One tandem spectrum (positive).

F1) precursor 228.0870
# S (over 20%)
112.076 [C6H10NO+]	152.034 [C7H6NO3+ (C3H8O2 lost)]	178.050 [C9H8NO3+ (CH6O2 lost)]	182.045 [C8H8NO4+ (C2H6O lost)]
# M (5 to 20%)
141.102	168.029 [C7H6NO4+ (C3H8O lost)]	168.065 [C8H10NO3+ (C2H4O2 lost)]	210.076 [C10H12NO4+ (H2O lost)]	211.108	228.087 [C10H14NO5+ (precursor)]
Annotation: Ion formula C10H14NO5+; adduct and structure open. Elutes at 209 s.

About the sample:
Organism: Serratia plymuthica
MS platform: Q-Exactive
Preparation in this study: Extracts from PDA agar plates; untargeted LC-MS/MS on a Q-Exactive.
Medium: PDA agar
Treatment: monoculture
Project: Fusarium - Serratia Interaction
Repository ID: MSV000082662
